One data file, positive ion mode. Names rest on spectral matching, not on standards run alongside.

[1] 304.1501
201.1236 , 1000 C9H17N2O3+ (C3H5NO3 lost); 86.0965 , 786 C5H12N+; 141.1016 , 167 C7H13N2O+ (C5H9NO5 lost); 156.1028 , 166 C8H14NO2+ (C4H8N2O4 lost); 69.0691 , 147 C5H9+; 183.1134 , 79 C9H15N2O2+ (C3H7NO4 lost);
88.0384 , 73; 143.1188 , 72 C7H15N2O+ (C5H7NO5 lost); 68.0486 , 53 C4H6N+; 155.1198 , 52; 70.0296 , 51 C3H4NO+; 202.1294 , 50;
70.0646 , 42 C4H8N+; 189.1233 , 41 C8H17N2O3+ (C4H5NO3 lost); 166.0889 , 38; 87.1005 , 36; 129.1017 , 35; 110.0250 , 31;
129.0653 , 31; 84.0802 , 29; 229.1174 , 29; 98.0263 , 27; 175.1094 , 26; 184.0957 , 25;
138.0895 , 25; 159.0792 , 24; 96.0797 , 23; 197.0411 , 21; 259.1530 , 21; 73.0846 , 20;
85.0873 , 20; 151.0896 , 20; 123.0737 , 20; 124.0423 , 19; 199.0597 , 19; 71.0693 , 18
Which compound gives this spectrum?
Ion C12H22N3O6+, likely [M+H]+ of C12H21N3O6; structure open. Likely class: Polypeptides. (p = 0.98). It comes off at 3.9 min.
Candidates for C12H21N3O6 [M+H]+, with the chance of each: Asp-Ile-Gly, CCC(C)C(NC(=O)C(N)CC(=O)O)C(=O)NCC(=O)O, p=50%; not listed, p=50%

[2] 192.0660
146.0604 , 1000 C9H8NO+ (CH2O2 lost); 110.0720 , 854; 70.0283 , 221 C3H4NO+ (C7H6O2 lost); 70.0652 , 213; 174.0539 , 210; 86.0988 , 197;
94.0663 , 163; 130.0249 , 161; 107.0888 , 145; 156.0783 , 143; 99.0091 , 139; 84.9994 , 128;
117.0583 , 128 C8H7N+•; 108.0836 , 121; 119.0481 , 119; 129.0517 , 119; 83.0598 , 107; 137.0620 , 105;
65.0383 , 103 C5H5+ (C5H5NO3 lost); 68.0489 , 98 C4H6N+ (C6H4O3 lost); 86.0366 , 98; 118.0668 , 98; 105.0487 , 96; 103.0547 , 94 C8H7+ (C2H3NO3 lost);
133.0430 , 89; 81.0457 , 85; 107.9567 , 85; 117.0727 , 85; 132.0462 , 85; 91.0509 , 83;
104.0505 , 83 C7H6N+ (C3H4O3 lost); 128.0523 , 81; 94.0063 , 78; 136.0545 , 78; 142.0552 , 78; 102.0343 , 76 C7H4N+ (C3H6O3 lost)
What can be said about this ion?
Ion formula C10H10NO3+; adduct and structure open. May be an in-source fragment. (p = 0.99). It comes off at 4.8 min.

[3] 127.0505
127.0505 , 1000 C5H7N2O2+ (precursor); 110.0236 , 778 C5H4NO2+ (NH3 lost); 84.0446 , 368 C4H6NO+ (HNCO lost); 109.0399 , 330 C5H5N2O+ (H2O lost); 82.0275 , 178; 84.9593 , 147;
56.0489 , 139 C3H6N+ (C2HNO2 lost); 81.0447 , 85 C4H5N2+ (CH2O2 lost); 54.0339 , 83 C3H4N+ (C2H3NO2 lost); 85.0697 , 46; 68.0361 , 45; 58.0656 , 44;
109.0879 , 43; 79.0219 , 37; 55.0370 , 34; 85.0408 , 29; 85.9638 , 28; 111.0248 , 24
Which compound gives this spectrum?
Level 2: Thymine | C5H6N2O2 | [M+H]+ | Cc1cnc(O)nc1O. Compound class: Organoheterocyclic compounds / Diazines. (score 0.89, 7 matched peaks). It comes off at 5.2 min.

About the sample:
Sample origin: Pseudomonas aeruginosa
MS platform: timsTOF Pro
Study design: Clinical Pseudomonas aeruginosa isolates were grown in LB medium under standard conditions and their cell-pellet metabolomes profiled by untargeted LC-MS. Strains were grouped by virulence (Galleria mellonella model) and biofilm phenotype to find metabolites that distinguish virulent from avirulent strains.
Sample: material: bacterial cell pellet; medium: LB medium; time: grown to OD600 about 2; strain: isolate CH4528; extract: methanol; method: reversed-phase C18 LC-MS, ESI positive, timsTOF Pro
Data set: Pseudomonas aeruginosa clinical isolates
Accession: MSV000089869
